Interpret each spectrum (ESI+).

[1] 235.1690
235.1689/9999 [C15H23O2+ precursor], 179.1064/1698 [C11H15O2+ (loss of C4H8)], 57.0701/1058 [C4H9+ (loss of C11H14O2)],
217.0856/510, 191.0700/424, 189.0906/184,
175.0751/161, 95.0854/119 [C7H11+ (loss of C8H12O2)], 81.0698/107 [C6H9+ (loss of C9H14O2)],
161.0959/104 [C11H13O+ (loss of C4H10O)], 107.0854/103 [C8H11+ (loss of C7H12O2)], 217.1942/98,
180.1092/92, 121.1009/91, 109.1010/89 [C8H13+ (loss of C7H10O2)],
93.0697/84 [C7H9+ (loss of C8H14O2)], 123.0441/79 [C7H7O2+ (loss of C8H16)], 133.1013/78 [C10H13+ (loss of C5H10O2)],
185.0586/70, 119.0857/70 [C9H11+ (loss of C6H12O2)], 67.0543/59,
217.1584/59, 218.0894/58, 147.1166/52
Likely formula C15H22O2 ([M+H]+, ion C15H23O2+). RT 6.8 min.
Chance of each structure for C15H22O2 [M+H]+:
  3,5-Ditert-butyl-4-hydroxybenzaldehyde, CC(C)(C)c1cc(C=O)cc(C(C)(C)C)c1O 0.38
  3,5-Di-tert-butylsalicylaldehyde, CC(C)(C)c1cc(C=O)c(O)c(C(C)(C)C)c1 0.19
  3,5-Di-tert-butylbenzoic acid, CC(C)(C)c1cc(C(=O)O)cc(C(C)(C)C)c1 0.04
  something else 0.39

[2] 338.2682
338.2683/9999 [C20H36NO3+ precursor], 81.0698/2282 [C6H9+], 296.2578/2263 [C18H34NO2+ (loss of C2H2O)],
95.0854/2012 [C7H11+], 67.0543/1733 [C5H7+], 238.1797/1433 [C14H24NO2+ (loss of C6H12O)],
60.0446/1293 [C2H6NO+], 100.1119/1217 [C6H14N+], 109.1010/954 [C8H13+],
123.1166/781 [C9H15+], 278.2473/734 [C18H32NO+ (loss of C2H4O2)], 279.2303/734,
261.2209/597 [C18H29O+ (loss of C2H7NO2)], 69.0699/493 [C5H9+], 121.1010/482,
240.9663/469, 137.1323/461 [C10H17+], 135.1165/423 [C10H15+],
83.0854/410 [C6H11+], 112.1119/396 [C7H14N+], 93.0697/384 [C7H9+],
320.2581/377 [C20H34NO2+ (loss of H2O)], 177.1271/337 [C12H17O+ (loss of C8H19NO2)], 212.1641/334 [C12H22NO2+ (loss of C8H14O)],
107.0854/302 [C8H11+], 149.1322/298 [C11H17+ (loss of C9H19NO3)], 154.1221/289 [C9H16NO+ (loss of C11H20O2)],
142.1223/286 [C8H16NO+ (loss of C12H20O2)]
The ion is C20H36NO3+. RT 7.0 min.

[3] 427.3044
129.0544/9999 [C6H9O3+], 69.0335/7821 [C4H5O+], 81.0698/3867 [C6H9+],
95.0854/3374 [C7H11+], 83.0490/3198 [C5H7O+], 409.2947/2702 [C24H41O5+ (loss of H2O)],
67.0542/2486 [C5H7+], 111.0439/2350 [C6H7O2+], 99.0439/2108 [C5H7O2+],
109.1010/2060 [C8H13+], 147.0649/1661 [C6H11O4+], 263.2366/1474 [C18H31O+ (loss of C6H12O5)],
123.1166/1339 [C9H15+], 69.0698/1327 [C5H9+], 85.0283/1326 [C4H5O2+],
121.1010/1171, 245.2260/1158 [C18H29+ (loss of C6H14O6)], 83.0854/1149 [C6H11+],
93.0697/1008 [C7H9+], 107.0854/977 [C8H11+], 55.0545/973 [C4H7+],
133.1010/928 [C10H13+], 81.0334/776 [C5H5O+], 165.0756/768 [C6H13O5+],
97.1011/746 [C7H13+], 61.0285/718 [C2H5O2+], 161.1322/701 [C12H17+],
135.1165/685 [C10H15+]
The ion is C24H43O6+. Likely class: Fatty Acyls. RT 6.8 min.
Chance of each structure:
  CCCCCC=CCC=CCCCCCCCC(=O)OC(CO)C1OCC(O)C1O as [M+H]+ 0.09
  CCCCCCC(O)CC=CCCCCCCCC(=O)OC(CO)C1OCC(O)C1O as [M+H-H2O]+ 0.04
  something else 0.87

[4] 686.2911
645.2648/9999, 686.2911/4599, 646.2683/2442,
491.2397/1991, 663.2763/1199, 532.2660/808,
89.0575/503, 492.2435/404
Unassigned. RT 7.0 min.

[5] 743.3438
743.3435/9999 [C34H56NaO16+ precursor], 99.0803/2944 [C6H11O+], 71.0855/2132 [C5H11+],
127.0387/1295 [C6H7O3+], 683.3221/892 [C32H52NaO14+ (loss of C2H4O2)], 627.2603/818 [C28H44NaO14+ (loss of C6H12O2)],
97.0283/697 [C5H5O2+], 109.0283/627 [C6H5O2+], 69.0334/536 [C4H5O+],
145.0493/424 [C6H9O4+], 325.1249/396 [C14H22NaO7+], 306.2786/390,
81.0334/368 [C5H5O+], 99.0439/352 [C5H7O2+], 187.0599/314 [C8H11O5+],
441.2083/299 [C20H34NaO9+], 308.2939/291, 343.1353/212 [C14H24NaO8+],
85.0282/209 [C4H5O2+], 684.3260/207, 469.1670/183 [C20H30NaO11+],
567.2382/174, 628.2634/173, 265.1042/140 [C12H18NaO5+],
339.2880/139 [C21H39O3+], 243.1224/137 [C12H19O5+], 100.0836/106,
307.2821/100
Likely formula C34H56O16 ([M+Na]+, ion C34H56NaO16+). RT 6.7 min.

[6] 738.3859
109.0283/9999 [C6H5O2+], 99.0803/8617 [C6H11O+], 127.0388/8437 [C6H7O3+],
71.0855/5322 [C5H11+], 169.0493/4587 [C8H9O4+], 97.0283/2712 [C5H5O2+],
187.0598/2302 [C8H11O5+], 285.1328/2291 [C14H21O6+], 103.0388/1760 [C4H7O3+],
81.0334/1227 [C5H5O+], 401.2157/1048 [C20H33O8+], 145.0493/923 [C6H9O4+],
243.1223/688 [C12H19O5+], 139.0388/660 [C7H7O3+], 57.0701/568 [C4H9+],
261.1330/524 [C12H21O6+], 69.0335/421 [C4H5O+], 85.0283/398,
225.1119/395, 267.1220/370, 110.0315/363,
128.0422/323, 443.2243/306, 99.0439/303
Likely formula C34H56O16 ([M+NH4]+, ion C34H60NO16+). RT 7.0 min.

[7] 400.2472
201.1635/9999 [C15H21+ (loss of C9H13NO4)], 400.2466/4213 [C24H34NO4+ precursor], 196.0966/3676 [C10H14NO3+],
145.1010/2888 [C11H13+], 105.0698/2342 [C8H9+], 382.2362/2241 [C24H32NO3+ (loss of H2O)],
107.0854/1784 [C8H11+], 178.0861/1499 [C10H12NO2+], 159.1166/1380 [C12H15+],
71.0855/1348, 95.0854/1261 [C7H11+], 81.0697/1241 [C6H9+],
84.0443/1075 [C4H6NO+], 99.0803/1074, 188.0551/1048,
93.0697/1004 [C7H9+], 202.1667/983, 119.0853/953 [C9H11+],
109.1011/920 [C8H13+], 121.1010/881, 152.0700/812 [C8H10NO2+],
131.0853/807 [C10H11+], 182.0811/800 [C9H12NO3+], 127.0389/798,
79.0541/787 [C6H7+], 69.0699/774, 229.1945/771,
332.1849/748 [C19H26NO4+ (loss of C5H8)]
C24H33NO4, [M+H]+: Altersetin or an isomer (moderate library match). CC=CC=CC1C=CC2CC(C)CCC2C1(C)C(O)=C1C(=O)C(C(C)O)N=C1O Could also be CC=CC=CC1C=CC2CC(C)CCC2C1(C)C(=O)c1c(O)[nH]c(C(C)O)c1O. RT 6.9 min.

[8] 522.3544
184.0731/9999 [C5H15NO4P+], 104.1068/4111 [C5H14NO+], 522.3545/1433 [C26H53NO7P+ precursor],
86.0963/1237 [C5H12N+], 124.9997/424 [C2H6O4P+], 504.3442/402 [C26H51NO6P+ (loss of H2O)],
60.0810/343
LPC 18:1, C26H52NO7P, [M+H]+; lysophosphatidylcholine by its class-specific fragments. RT 6.7 min.

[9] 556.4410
59.0493/9999 [C3H7O+], 173.1534/3254 [C10H21O2+], 115.1116/2274 [C7H15O+],
57.0701/1061 [C4H9+], 117.0908/1042 [C6H13O2+], 89.0596/579 [C4H9O2+],
231.1950/411 [C13H27O3+], 133.0859/377, 101.0960/364,
175.1326/309
Likely formula C28H58O9 ([M+NH4]+, ion C28H62NO9+). RT 6.9 min.
Chance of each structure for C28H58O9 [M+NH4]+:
  CCCCOCC(C)OCC(C)OCC(C)OCC(C)OCC(C)OCC(C)OCC(C)OCC(C)O 0.49
  CCCCOC(C)COC(C)COC(C)COC(C)COC(C)COC(C)COC(C)COC(C)CO 0.08
  something else 0.43

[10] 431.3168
271.2052/9999 [C19H27O+ (loss of C8H16O3)], 413.3029/3330, 161.1322/2737 [C12H17+],
214.1070/2700, 412.2838/1774, 431.3142/1339 [C27H43O4+ precursor],
272.2087/1271, 355.2618/830 [C24H35O2+ (loss of C3H8O2)], 170.1172/778,
253.1947/776 [C19H25+ (loss of C8H18O4)], 113.0595/738 [C6H9O2+], 182.1173/709,
85.0647/679 [C5H9O+], 414.3075/592, 215.1104/504,
394.2732/373, 213.1635/334, 95.0853/303
Likely formula C27H42O4 ([M+H]+, ion C27H43O4+). Likely class: Steroids and steroid derivatives. RT 6.8 min.

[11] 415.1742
221.0441/9999 [C11H9O5+ (loss of C12H18O2)], 175.0387/6240 [C10H7O3+], 177.0543/5165 [C10H9O3+],
203.0336/3056 [C11H7O4+], 149.0595/1398 [C9H9O2+], 193.0493/1014 [C10H9O4+],
222.0473/741, 107.0490/697 [C7H7O+], 119.0854/654 [C9H11+],
121.0646/644 [C8H9O+], 209.0441/479 [C10H9O5+], 191.0337/433 [C10H7O4+],
351.1841/433, 58.0653/410, 176.0420/389,
149.1323/342, 177.1268/340, 178.0578/313,
135.0439/302
The ion is C23H27O7+. RT 6.7 min.

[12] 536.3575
209.1169/9999 [C12H17O3+], 135.0802/7118 [C9H11O+], 251.1638/6445 [C15H23O3+],
173.0958/1639 [C12H13O+], 309.2054/1431 [C18H29O4+], 75.0440/768 [C3H7O2+],
117.0908/664 [C6H13O2+], 210.1203/655, 252.1673/545,
191.1065/442 [C12H15O2+], 253.1431/368, 136.0836/322
Likely formula C30H46O7 ([M+NH4]+, ion C30H50NO7+). RT 6.8 min.

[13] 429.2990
269.1895/9999 [C19H25O+ (loss of C8H16O3)], 429.2986/3884 [C27H41O4+ precursor], 411.2883/2951 [C27H39O3+ (loss of H2O)],
97.0647/1950 [C6H9O+], 412.2858/1739, 353.2467/1548 [C24H33O2+ (loss of C3H8O2)],
214.1070/1434, 270.1929/1282, 173.1321/1136 [C13H17+],
85.0646/959 [C5H9O+], 113.0595/898 [C6H9O2+], 109.0647/743 [C7H9O+],
145.1009/645 [C11H13+], 251.1789/602 [C19H23+ (loss of C8H18O4)], 170.1172/489,
173.0959/452 [C12H13O+], 393.2781/439 [C27H37O2+ (loss of 2 H2O)], 161.1321/437 [C12H17+],
175.1114/381, 95.0490/369, 394.2749/362,
182.1172/357, 299.2363/336, 95.0853/317,
67.0542/301
The ion is C27H41O4+. RT 6.6 min.

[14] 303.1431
113.0595/9999 [C6H9O2+ (loss of C8H14O5)], 99.0803/5756 [C6H11O+], 71.0855/4660 [C5H11+],
127.0388/4379 [C6H7O3+ (loss of C8H16O4)], 85.0283/1445 [C4H5O2+], 69.0335/1307 [C4H5O+],
109.0283/1021 [C6H5O2+ (loss of C8H18O5)], 97.0283/848 [C5H5O2+], 81.0334/804 [C5H5O+],
103.0388/745 [C4H7O3+], 169.0492/743 [C8H9O4+ (loss of C6H14O3)], 262.1433/630,
187.0600/624 [C8H11O5+ (loss of C6H12O2)], 261.0752/403
The ion is C14H23O7+. RT 6.7 min.

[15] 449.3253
287.2001/9999 [C19H27O2+ (loss of C8H18O3)], 69.0699/6977 [C5H9+], 431.3147/5751 [C27H43O4+ (loss of H2O)],
119.0854/5126 [C9H11+], 317.2469/4560 [C21H33O2+ (loss of C6H12O3)], 413.3037/2978 [C27H41O3+ (loss of 2 H2O)],
305.2105/2954 [C19H29O3+ (loss of C8H16O2)], 115.0752/2761 [C6H11O2+], 121.1011/2751,
269.1893/1747, 97.0648/1645 [C6H9O+], 81.0699/1626 [C6H9+],
107.0854/1557 [C8H11+], 145.1011/1506 [C11H13+], 135.1167/1484 [C10H15+],
288.2037/1426, 251.1792/1330, 95.0854/1290 [C7H11+],
109.1010/1289 [C8H13+], 173.1322/1255 [C13H17+], 147.1165/1088 [C11H15+],
432.3181/1057, 163.1116/967 [C11H15O+], 99.0803/911 [C6H11O+],
181.1223/821 [C11H17O2+], 133.1009/812 [C10H13+], 149.1322/808 [C11H17+],
123.1166/804 [C9H15+]
The ion is C27H45O5+. RT 6.9 min.

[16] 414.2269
119.0854/9999 [C9H11+], 271.2052/4094 [C19H27O+ (loss of C5H5NO4)], 221.0441/3381 [C11H9O5+ (loss of C13H23N)],
175.0386/1899 [C10H7O3+], 135.0802/1614 [C9H11O+], 177.0543/1614 [C10H9O3+],
161.1321/1567 [C12H17+], 272.2086/1142, 203.0336/928 [C11H7O4+],
214.1069/807 [C10H16NO4+], 58.0653/758 [C3H8N+], 107.0854/709 [C8H11+],
120.0887/586, 253.1944/586 [C19H25+ (loss of C5H7NO5)], 351.1843/539,
133.0646/535 [C9H9O+], 273.1830/488, 129.0546/458 [C6H9O3+],
414.2317/453 [C24H32NO5+ precursor], 149.0595/453 [C9H9O2+], 215.1102/440,
312.1698/428, 182.1174/401 [C10H16NO2+], 379.2267/392,
85.0647/363, 95.0853/363, 351.2317/357,
69.0698/356
The ion is C24H32NO5+. RT 6.8 min.

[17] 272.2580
62.0602/9999 [C2H8NO+], 272.2581/2629 [C16H34NO2+ precursor], 255.2314/1227 [C16H31O2+ (loss of NH3)],
57.0701/816 [C4H9+], 71.0855/692 [C5H11+], 95.0854/571 [C7H11+ (loss of C9H23NO2)],
85.1010/418 [C6H13+ (loss of C10H21NO2)], 109.1011/400 [C8H13+ (loss of C8H21NO2)], 81.0698/375,
254.2470/343, 69.0699/307
N-acylethanolamine; NAE 14:0; C16H33NO2; [M+H]+. RT 6.7 min.

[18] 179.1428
179.1426/9999 [C12H19O+ precursor], 81.0698/4614 [C6H9+ (loss of C6H10O)], 95.0853/4321 [C7H11+ (loss of C5H8O)],
67.0542/3537 [C5H7+ (loss of C7H12O)], 79.0541/2802 [C6H7+ (loss of C6H12O)], 161.1321/2412 [C12H17+ (loss of H2O)],
93.0697/2325 [C7H9+ (loss of C5H10O)], 91.0540/2323 [C7H7+ (loss of C5H12O)], 119.0853/2323 [C9H11+ (loss of C3H8O)],
97.0646/2126 [C6H9O+ (loss of C6H10)], 133.1010/2099 [C10H13+ (loss of C2H6O)], 83.0490/1775 [C5H7O+ (loss of C7H12)],
105.0697/1753 [C8H9+ (loss of C4H10O)], 161.0594/1506, 83.0854/1248 [C6H11+ (loss of C6H8O)],
113.0958/1032 [C7H13O+ (loss of C5H6)], 109.1010/892 [C8H13+ (loss of C4H6O)], 119.0490/846,
55.0544/789 [C4H7+ (loss of C8H12O)], 107.0854/776 [C8H11+ (loss of C4H8O)], 69.0698/737 [C5H9+ (loss of C7H10O)],
81.0333/701 [C5H5O+ (loss of C7H14)], 135.1166/695 [C10H15+ (loss of C2H4O)], 133.0646/665,
111.0803/644 [C7H11O+ (loss of C5H8)], 95.0490/630 [C6H7O+ (loss of C6H12)], 121.1010/622,
56.9650/602
The ion is C12H19O+. RT 6.7 min.

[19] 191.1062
191.1061/9999 [C12H15O2+ precursor], 135.0802/4926 [C9H11O+ (loss of C3H4O)], 107.0489/811 [C7H7O+ (loss of C5H8O)],
174.0547/778, 147.0802/337 [C10H11O+ (loss of C2H4O)], 136.0836/287,
57.0337/199 [C3H5O+ (loss of C9H10O)], 163.0751/156
The ion is C12H15O2+. RT 6.7 min.

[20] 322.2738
62.0602/9999 [C2H8NO+], 322.2740/1688 [C20H36NO2+ precursor], 89.0595/1476,
81.0698/1362 [C6H9+], 95.0854/1301 [C7H11+], 151.0963/1261,
179.1428/995 [C12H19O+ (loss of C8H17NO)], 67.0543/909 [C5H7+], 93.0697/760 [C7H9+],
109.1012/740 [C8H13+], 121.1010/719, 71.0855/648 [C5H11+],
123.1167/613 [C9H15+ (loss of C11H21NO2)], 107.0852/608 [C8H11+], 57.0701/593 [C4H9+],
69.0699/543 [C5H9+], 265.1794/523, 261.2206/500 [C18H29O+ (loss of C2H7NO)],
83.0854/496 [C6H11+], 123.0802/460 [C8H11O+ (loss of C12H25NO)], 133.1012/400 [C10H13+ (loss of C10H23NO2)],
305.2738/390, 79.0541/387, 135.1168/387,
149.1320/381, 85.1011/364, 147.1166/321,
133.0859/318
Lipid: NAE 18:3 (C20H35NO2, [M+H]+). RT 6.9 min.

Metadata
Source: Alternaria
Instrument: Q Exactive
Material: fungal culture extract
Time: 3 weeks
Method: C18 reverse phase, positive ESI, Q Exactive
Extract: ethyl acetate
Study: Chemical and Genetic Fungal Diversity
Tags: LCMS, ALTERNARIA
